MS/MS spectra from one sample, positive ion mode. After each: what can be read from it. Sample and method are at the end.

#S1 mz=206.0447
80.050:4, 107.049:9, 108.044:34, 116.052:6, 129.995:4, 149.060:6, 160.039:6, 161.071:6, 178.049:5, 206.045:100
Tentative composition C10H8NO4+. (p = 0.88). Elutes at 35 s.
Candidates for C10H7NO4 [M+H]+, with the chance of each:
xanthurenic acid, O=C(O)c1cc(O)c2cccc(O)c2n1, p=0.42
not listed, p=0.58
Annotated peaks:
107.049 C7H7O+ loss of C3HNO3
108.044 C6H6NO+ loss of C4H2O3
160.039 C9H6NO2+ loss of CH2O2
178.049 C9H8NO3+ loss of CO
206.045 precursor

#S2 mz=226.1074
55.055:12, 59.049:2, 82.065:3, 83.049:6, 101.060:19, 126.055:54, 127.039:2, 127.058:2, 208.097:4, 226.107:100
Tentative composition C11H16NO4+. (p = 0.63). Elutes at 46 s.
Candidates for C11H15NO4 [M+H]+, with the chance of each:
5-(3-hydroxy-2-methyl-4-oxo-1-pyridinyl)pentanoic acid, Cc1c(O)c(=O)ccn1CCCCC(=O)O, p=0.35
not listed, p=0.65
Annotated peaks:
55.055 C4H7+ loss of C7H9NO4
82.065 C5H8N+ loss of C6H8O4
83.049 C5H7O+ loss of C6H9NO3
101.060 C5H9O2+ loss of C6H7NO2
126.055 C6H8NO2+ loss of C5H8O2
208.097 C11H14NO3+ loss of H2O
226.107 precursor

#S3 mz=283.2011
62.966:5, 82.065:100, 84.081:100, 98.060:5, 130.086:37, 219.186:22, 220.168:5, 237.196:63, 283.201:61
Composition C15H27N2O3+; not identified further. (p = 0.96). Elutes at 156 s.
Annotated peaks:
82.065 C5H8N+
84.081 C5H10N+ loss of C10H17NO3
98.060 C5H8NO+ loss of C10H19NO2
130.086 C6H12NO2+ loss of C9H15NO
219.186 C14H23N2+ loss of CH2O2 + H2O
220.168 C14H22NO+ loss of CH5NO2
237.196 C14H25N2O+ loss of CH2O2
283.201 precursor

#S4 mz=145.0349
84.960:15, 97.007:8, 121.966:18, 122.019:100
Unassigned. Elutes at 128 s.

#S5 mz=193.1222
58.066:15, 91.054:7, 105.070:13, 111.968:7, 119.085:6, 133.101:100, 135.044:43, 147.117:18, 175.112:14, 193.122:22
Composition C12H17O2+; not identified further. (p = 1.00). Elutes at 156 s.
Candidates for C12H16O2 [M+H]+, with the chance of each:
CC(=O)OC1CC2CC1C1CC=CC21, p=0.22
C=C(C)C1C=CC2(C)OC(=O)CC2C1, p=0.06
not listed, p=0.72
Annotated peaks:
91.054 C7H7+ loss of C5H10O2
105.070 C8H9+ loss of C4H8O2
119.085 C9H11+ loss of C3H6O2
133.101 C10H13+ loss of C2H4O2
135.044 C8H7O2+ loss of C4H10
147.117 C11H15+ loss of CH2O2
175.112 C12H15O+ loss of H2O
193.122 precursor

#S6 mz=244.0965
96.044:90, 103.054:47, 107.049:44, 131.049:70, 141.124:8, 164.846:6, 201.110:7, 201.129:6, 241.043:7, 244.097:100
Composition C14H14NO3+; not identified further. (p = 0.94). Elutes at 131 s.
Candidates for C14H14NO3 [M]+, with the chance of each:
2-(3-hydroxypyridin-1-ium-1-yl)-3-phenylpropanoate, O=C(O)C(Cc1ccccc1)[n+]1cccc(O)c1, p=0.30
not listed, p=0.70
Annotated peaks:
96.044 C5H6NO+ loss of C9H8O2
103.054 C8H7+ loss of C6H7NO3
107.049 C7H7O+ loss of C7H7NO2
131.049 C9H7O+ loss of C5H7NO2
244.097 precursor

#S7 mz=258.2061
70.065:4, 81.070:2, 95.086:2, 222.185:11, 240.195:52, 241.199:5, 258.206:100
C14H28NO3+; most likely C14H27NO3 as [M+H]+. No structure assigned. (p = 0.95). Elutes at 158 s.
Candidates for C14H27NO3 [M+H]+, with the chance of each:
CC1NC(CCCCCCCC(=O)O)CCC1O, p=0.21
not listed, p=0.79
Annotated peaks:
70.065 C4H8N+ loss of C10H20O3
95.086 C7H11+ loss of C7H17NO3
222.185 C14H24NO+ loss of 2 H2O
240.195 C14H26NO2+ loss of H2O
258.206 precursor

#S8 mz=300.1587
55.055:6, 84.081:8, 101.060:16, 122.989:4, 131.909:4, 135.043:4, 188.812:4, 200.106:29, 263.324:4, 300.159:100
Composition C18H22NO3+; not identified further. (p = 0.99). Elutes at 156 s.
Annotated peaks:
55.055 C4H7+
84.081 C5H10N+
101.060 C5H9O2+ loss of C13H13NO
200.106 C13H14NO+ loss of C5H8O2
300.159 precursor

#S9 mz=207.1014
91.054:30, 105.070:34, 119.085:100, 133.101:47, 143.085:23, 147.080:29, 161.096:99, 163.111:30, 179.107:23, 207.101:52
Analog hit: 2-Methyl-3-methoxy-4-phenylbutyric acid | COC(Cc1ccccc1)C(C)C(=O)O | [M+H]+ | delta -2.0157 | -H2. (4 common, 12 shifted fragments) Ion C12H15O3+, neutral C12H14O3. The link is tentative. Elutes at 163 s.
Annotated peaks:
91.054 C7H7+ loss of C5H8O3
105.070 C8H9+ loss of C4H6O3
119.085 C9H11+ loss of C3H4O3
133.101 C10H13+ loss of C2H2O3
143.085 C11H11+ loss of CH2O2 + H2O
147.080 C10H11O+ loss of C2H4O2
161.096 C11H13O+ loss of CH2O2
163.111 C11H15O+ loss of CO2
179.107 C11H15O2+ loss of CO
207.101 precursor

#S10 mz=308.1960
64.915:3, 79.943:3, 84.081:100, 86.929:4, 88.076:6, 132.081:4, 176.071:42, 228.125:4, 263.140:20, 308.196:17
Composition C16H26N3O3+; not identified further. (p = 0.98). Elutes at 127 s.
Annotated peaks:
84.081 C5H10N+
88.076 C4H10NO+
132.081 C9H10N+ loss of C7H16N2O3
176.071 C10H10NO2+ loss of C6H16N2O
308.196 precursor

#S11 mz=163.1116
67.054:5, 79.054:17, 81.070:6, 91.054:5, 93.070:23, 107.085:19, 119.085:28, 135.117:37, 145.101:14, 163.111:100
Composition C11H15O+; not identified further. (p = 1.00). Elutes at 160 s.
Annotated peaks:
67.054 C5H7+ loss of C6H8O
79.054 C6H7+ loss of C5H8O
81.070 C6H9+ loss of C5H6O
91.054 C7H7+ loss of C4H8O
93.070 C7H9+ loss of C4H6O
107.085 C8H11+ loss of C3H4O
119.085 C9H11+ loss of C2H4O
135.117 C10H15+ loss of CO
145.101 C11H13+ loss of H2O
163.111 precursor

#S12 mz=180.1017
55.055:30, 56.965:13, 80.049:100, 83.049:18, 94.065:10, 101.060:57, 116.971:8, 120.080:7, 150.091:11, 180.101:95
Composition C10H14NO2+; not identified further. (p = 1.00). Elutes at 140 s.
Candidates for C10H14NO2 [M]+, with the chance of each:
carboxybutylpyridinium, O=C(O)CCCC[n+]1ccccc1, p=0.29
not listed, p=0.71
Annotated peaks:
55.055 C4H7+ loss of C6H7NO2
80.049 C5H6N+ loss of C5H8O2
83.049 C5H7O+ loss of C5H7NO
94.065 C6H8N+ loss of C4H6O2
101.060 C5H9O2+ loss of C5H5N
120.080 C8H10N+ loss of C2H4O2
150.091 C9H12NO+ loss of CH2O
180.101 precursor

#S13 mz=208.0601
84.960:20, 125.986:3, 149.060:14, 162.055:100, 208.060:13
C10H10NO4+; most likely C10H9NO4 as [M+H]+. No structure assigned. (p = 0.91). Elutes at 117 s.
Annotated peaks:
149.060 C9H9O2+ loss of CHNO2
162.055 C9H8NO2+ loss of CH2O2
208.060 precursor

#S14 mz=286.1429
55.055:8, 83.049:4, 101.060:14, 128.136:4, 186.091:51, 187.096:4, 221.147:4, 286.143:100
Composition C17H20NO3+; not identified further. (p = 1.00). Elutes at 132 s.
Annotated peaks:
55.055 C4H7+
83.049 C5H7O+
101.060 C5H9O2+ loss of C12H11NO
186.091 C12H12NO+ loss of C5H8O2
286.143 precursor

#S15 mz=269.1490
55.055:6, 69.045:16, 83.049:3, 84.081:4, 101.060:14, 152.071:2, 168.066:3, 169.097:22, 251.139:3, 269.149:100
Composition C13H21N2O4+; not identified further. Another ion of the same compound would help confirm this. (p = 0.94). Elutes at 35 s.
Annotated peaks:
55.055 C4H7+
69.045 C3H5N2+
83.049 C5H7O+ loss of C8H14N2O3
84.081 C5H10N+ loss of C8H11NO4
101.060 C5H9O2+ loss of C8H12N2O2
168.066 C8H10NO3+ loss of C5H11NO
169.097 C8H13N2O2+ loss of C5H8O2
251.139 C13H19N2O3+ loss of H2O
269.149 precursor

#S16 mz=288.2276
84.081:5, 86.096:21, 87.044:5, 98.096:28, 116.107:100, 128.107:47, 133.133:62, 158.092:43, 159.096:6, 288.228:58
C14H30N3O3+; most likely C14H29N3O3 as [M+H]+. No structure assigned. (p = 0.94). Elutes at 39 s.
Annotated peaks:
84.081 C5H10N+
86.096 C5H12N+
87.044 C4H7O2+
98.096 C6H12N+ loss of C8H18N2O3
116.107 C6H14NO+ loss of C8H16N2O2
128.107 C7H14NO+ loss of C7H16N2O2
133.133 C6H17N2O+ loss of C8H13NO2
158.092 C6H12N3O2+ loss of C8H18O
288.228 precursor

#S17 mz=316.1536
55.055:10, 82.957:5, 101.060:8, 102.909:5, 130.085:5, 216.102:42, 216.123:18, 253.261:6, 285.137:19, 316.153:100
Composition C18H22NO4+; not identified further. (p = 0.98). Elutes at 84 s.
Annotated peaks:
55.055 C4H7+
101.060 C5H9O2+
130.085 C6H12NO2+ loss of C12H10O2
216.102 C13H14NO2+ loss of C5H8O2
216.123 C10H18NO4+ loss of C8H4
316.153 precursor

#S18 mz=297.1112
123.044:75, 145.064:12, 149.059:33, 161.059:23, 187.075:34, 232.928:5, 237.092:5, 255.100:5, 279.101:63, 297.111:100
Composition C18H17O4+; not identified further. (p = 1.00). Elutes at 161 s.
Annotated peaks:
123.044 C7H7O2+ loss of C11H10O2
145.064 C10H9O+ loss of C8H8O3
149.059 C9H9O2+ loss of C9H8O2
161.059 C10H9O2+ loss of C8H8O2
187.075 C12H11O2+ loss of C6H6O2
279.101 C18H15O3+ loss of H2O
297.111 precursor

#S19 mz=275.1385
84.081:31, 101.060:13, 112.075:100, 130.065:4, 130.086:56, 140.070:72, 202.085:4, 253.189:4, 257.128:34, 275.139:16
C15H19N2O3+; most likely C15H18N2O3 as [M+H]+. No structure assigned. (p = 0.96). Elutes at 149 s.
Candidates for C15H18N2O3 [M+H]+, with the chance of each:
O=C(O)CCCCNCC(=O)c1c[nH]c2ccccc12 (in silico), p=0.10
not listed, p=0.90
Annotated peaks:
84.081 C5H10N+ loss of C10H9NO3
101.060 C5H9O2+ loss of C10H10N2O
112.075 C6H10NO+ loss of C9H9NO2
130.086 C6H12NO2+ loss of C9H7NO
140.070 C7H10NO2+ loss of C8H9NO
202.085 C12H12NO2+ loss of C3H7NO
257.128 C15H17N2O2+ loss of H2O
275.139 precursor

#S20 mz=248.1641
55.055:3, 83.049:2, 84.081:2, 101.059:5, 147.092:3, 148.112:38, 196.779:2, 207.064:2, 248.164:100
Composition C15H22NO2+; not identified further. (p = 1.00). Elutes at 145 s.
Annotated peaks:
55.055 C4H7+ loss of C11H15NO2
83.049 C5H7O+ loss of C10H15NO
84.081 C5H10N+ loss of C10H12O2
101.059 C5H9O2+ loss of C10H13N
148.112 C10H14N+ loss of C5H8O2
248.164 precursor

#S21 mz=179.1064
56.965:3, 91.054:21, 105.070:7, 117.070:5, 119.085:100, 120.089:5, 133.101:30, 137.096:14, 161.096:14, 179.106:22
Level 3: related to the [M+H-H2O]+ ion of 3-hydroxy-4,6-nonadienoic acid, CCC=CC=CC(O)CC(=O)O, with +C2H2 (+26.0157 Da). 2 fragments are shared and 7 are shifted. That gives C11H15O2+. Likely change: C2H2 more (two carbons and a double bond). Treat the relationship as a lead only. Elutes at 163 s.
Annotated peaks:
91.054 C7H7+ loss of C4H8O2
105.070 C8H9+ loss of C3H6O2
117.070 C9H9+ loss of C2H6O2
119.085 C9H11+ loss of C2H4O2
133.101 C10H13+ loss of CH2O2
137.096 C9H13O+ loss of C2H2O
161.096 C11H13O+ loss of H2O
179.106 precursor

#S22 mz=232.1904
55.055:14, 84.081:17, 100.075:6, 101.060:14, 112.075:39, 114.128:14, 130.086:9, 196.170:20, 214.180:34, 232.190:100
C12H26NO3+; most likely C12H25NO3 as [M+H]+. No structure assigned. (p = 0.99). Elutes at 161 s.
Annotated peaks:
55.055 C4H7+ loss of C8H19NO3
84.081 C5H10N+ loss of C7H16O3
100.075 C5H10NO+ loss of C7H16O2
101.060 C5H9O2+ loss of C7H17NO
112.075 C6H10NO+ loss of C6H16O2
114.128 C7H16N+ loss of C5H10O3
130.086 C6H12NO2+ loss of C6H14O
196.170 C12H22NO+ loss of 2 H2O
214.180 C12H24NO2+ loss of H2O
232.190 precursor

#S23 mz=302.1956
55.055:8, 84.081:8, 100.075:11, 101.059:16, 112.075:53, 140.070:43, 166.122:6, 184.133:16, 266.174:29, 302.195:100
C15H28NO5+; most likely C15H27NO5 as [M+H]+. No structure assigned. (p = 0.93). Elutes at 157 s.
Annotated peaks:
55.055 C4H7+
84.081 C5H10N+
100.075 C5H10NO+
101.059 C5H9O2+
112.075 C6H10NO+ loss of C9H18O4
140.070 C7H10NO2+ loss of C8H18O3
166.122 C10H16NO+ loss of C5H12O4
184.133 C10H18NO2+ loss of C5H10O3
266.174 C15H24NO3+ loss of 2 H2O
302.195 precursor

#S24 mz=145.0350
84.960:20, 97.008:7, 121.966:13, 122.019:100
Not annotated. Elutes at 105 s.

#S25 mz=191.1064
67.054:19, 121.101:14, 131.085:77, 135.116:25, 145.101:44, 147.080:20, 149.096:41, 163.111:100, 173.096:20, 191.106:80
Composition C12H15O2+; not identified further. (p = 1.00). Elutes at 159 s.
Annotated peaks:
67.054 C5H7+ loss of C7H8O2
121.101 C9H13+ loss of C3H2O2
131.085 C10H11+ loss of C2H4O2
135.116 C10H15+ loss of C2O2
145.101 C11H13+ loss of CH2O2
147.080 C10H11O+ loss of C2H4O
149.096 C10H13O+ loss of C2H2O
163.111 C11H15O+ loss of CO
173.096 C12H13O+ loss of H2O
191.106 precursor

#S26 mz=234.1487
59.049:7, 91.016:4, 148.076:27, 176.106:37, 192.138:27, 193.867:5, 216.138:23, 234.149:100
Composition C14H20NO2+; not identified further. (p = 0.97). Elutes at 153 s.
Annotated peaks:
59.049 C3H7O+ loss of C11H13NO
148.076 C9H10NO+ loss of C5H10O
176.106 C11H14NO+ loss of C3H6O
192.138 C12H18NO+ loss of C2H2O
216.138 C14H18NO+ loss of H2O
234.149 precursor

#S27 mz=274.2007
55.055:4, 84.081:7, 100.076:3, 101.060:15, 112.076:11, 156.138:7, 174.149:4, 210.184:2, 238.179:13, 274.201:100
Composition C14H28NO4+; not identified further. Class: Fatty Acyls. (p = 0.99). Elutes at 163 s.
Annotated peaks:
55.055 C4H7+
84.081 C5H10N+ loss of C9H18O4
100.076 C5H10NO+ loss of C9H18O3
101.060 C5H9O2+ loss of C9H19NO2
112.076 C6H10NO+ loss of C8H18O3
156.138 C9H18NO+ loss of C5H10O3
174.149 C9H20NO2+ loss of C5H8O2
210.184 C13H24NO+ loss of CH2O2 + H2O
238.179 C14H24NO2+ loss of 2 H2O
274.201 precursor

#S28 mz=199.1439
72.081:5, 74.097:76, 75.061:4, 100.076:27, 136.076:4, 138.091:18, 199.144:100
Composition C10H19N2O2+; not identified further. (p = 0.99). Elutes at 42 s.
Annotated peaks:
72.081 C4H10N+ loss of C6H9NO2
74.097 C4H12N+ loss of C6H7NO2
100.076 C5H10NO+ loss of C5H9NO
136.076 C8H10NO+ loss of C2H9NO
138.091 C8H12NO+ loss of C2H7NO
199.144 precursor

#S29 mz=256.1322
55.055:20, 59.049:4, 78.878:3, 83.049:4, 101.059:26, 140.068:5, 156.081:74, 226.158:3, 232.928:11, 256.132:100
C16H18NO2+; most likely C16H18NO2 as [M]+. No structure assigned. (p = 0.95). Elutes at 147 s.
Candidates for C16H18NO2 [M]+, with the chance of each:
O=C(O)CCCC[n+]1ccc(-c2ccccc2)cc1 (in silico), p=0.18
O=C(O)CCCC[n+]1cccc(-c2ccccc2)c1 (in silico), p=0.03
not listed, p=0.79
Annotated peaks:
55.055 C4H7+
59.049 C3H7O+ loss of C13H11NO
83.049 C5H7O+ loss of C11H11NO
101.059 C5H9O2+ loss of C11H9N
156.081 C11H10N+ loss of C5H8O2
256.132 precursor

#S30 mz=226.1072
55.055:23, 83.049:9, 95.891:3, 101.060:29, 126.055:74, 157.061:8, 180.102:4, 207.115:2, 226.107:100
Tentative composition C11H16NO4+. (p = 0.63). Elutes at 76 s.
Candidates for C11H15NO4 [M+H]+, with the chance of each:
5-(3-hydroxy-2-methyl-4-oxo-1-pyridinyl)pentanoic acid, Cc1c(O)c(=O)ccn1CCCCC(=O)O, p=0.35
not listed, p=0.65
Annotated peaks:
55.055 C4H7+ loss of C7H9NO4
83.049 C5H7O+ loss of C6H9NO3
101.060 C5H9O2+ loss of C6H7NO2
126.055 C6H8NO2+ loss of C5H8O2
180.102 C10H14NO2+ loss of CH2O2
226.107 precursor

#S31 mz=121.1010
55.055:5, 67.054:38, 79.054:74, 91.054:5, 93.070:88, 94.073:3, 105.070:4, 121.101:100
Composition C9H13+; not identified further. (p = 1.00). Elutes at 159 s.
Annotated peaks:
55.055 C4H7+ loss of C5H6
67.054 C5H7+ loss of C4H6
79.054 C6H7+ loss of C3H6
91.054 C7H7+ loss of C2H6
93.070 C7H9+ loss of C2H4
105.070 C8H9+ loss of CH4
121.101 precursor

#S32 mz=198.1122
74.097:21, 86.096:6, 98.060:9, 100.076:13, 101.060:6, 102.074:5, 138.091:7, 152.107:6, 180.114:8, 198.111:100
Composition C10H16NO3+; not identified further. (p = 0.99). Elutes at 61 s.
Annotated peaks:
74.097 C4H12N+ loss of C6H4O3
86.096 C5H12N+ loss of C5H4O3
98.060 C5H8NO+ loss of C5H8O2
100.076 C5H10NO+ loss of C5H6O2
101.060 C5H9O2+ loss of C5H7NO
138.091 C8H12NO+ loss of C2H4O2
152.107 C9H14NO+ loss of CH2O2
198.111 precursor

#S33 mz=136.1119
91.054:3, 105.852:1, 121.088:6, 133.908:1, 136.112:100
Composition C9H14N+; not identified further. (p = 1.00). Elutes at 137 s.
Annotated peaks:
91.054 C7H7+ loss of C2H7N
121.088 C8H11N+•
136.112 precursor

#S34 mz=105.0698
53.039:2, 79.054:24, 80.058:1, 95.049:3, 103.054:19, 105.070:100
Composition C8H9+; not identified further. (p = 1.00). Elutes at 38 s.
Annotated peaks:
53.039 C4H5+ loss of C4H4
79.054 C6H7+ loss of C2H2
105.070 precursor

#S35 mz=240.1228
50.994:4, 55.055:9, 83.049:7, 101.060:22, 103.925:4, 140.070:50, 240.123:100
Composition C12H18NO4+; not identified further. (p = 0.99). Elutes at 60 s.
Candidates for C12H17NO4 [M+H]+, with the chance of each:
CCc1c(O)c(=O)ccn1CCCCC(=O)O (in silico), p=0.17
not listed, p=0.83
Annotated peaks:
55.055 C4H7+ loss of C8H11NO4
83.049 C5H7O+ loss of C7H11NO3
101.060 C5H9O2+ loss of C7H9NO2
140.070 C7H10NO2+ loss of C5H8O2
240.123 precursor

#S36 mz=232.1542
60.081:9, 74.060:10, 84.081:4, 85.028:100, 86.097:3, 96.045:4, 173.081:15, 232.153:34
acylcarnitine; CAR 4:0; C11H21NO4; [M+H]+. Elutes at 37 s.
Annotated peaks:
60.081 C3H10N+ loss of C8H12O4
74.060 C3H8NO+ loss of C8H14O3
85.028 C4H5O2+ loss of C7H17NO2
173.081 C8H13O4+ loss of C3H9N
232.153 precursor

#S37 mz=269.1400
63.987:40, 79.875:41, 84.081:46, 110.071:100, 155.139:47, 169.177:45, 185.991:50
Not annotated. Elutes at 159 s.

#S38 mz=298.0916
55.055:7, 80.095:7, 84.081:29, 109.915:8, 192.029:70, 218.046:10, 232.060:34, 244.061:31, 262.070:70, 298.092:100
C13H16NO7+; most likely C13H15NO7 as [M+H]+. No structure assigned. (p = 0.85). Elutes at 35 s.
Annotated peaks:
55.055 C4H7+
84.081 C5H10N+
192.029 C9H6NO4+ loss of C4H10O3
232.060 C12H10NO4+ loss of CH6O3
244.061 C13H10NO4+ loss of 3 H2O
262.070 C13H12NO5+ loss of 2 H2O
298.092 precursor

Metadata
Organism or sample type: Rattus
Instrument: Q Exactive
Preparation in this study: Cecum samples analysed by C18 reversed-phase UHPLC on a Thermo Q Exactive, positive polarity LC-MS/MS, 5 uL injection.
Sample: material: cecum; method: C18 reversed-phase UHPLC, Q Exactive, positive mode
Study: SEED - Rat Cecum
MassIVE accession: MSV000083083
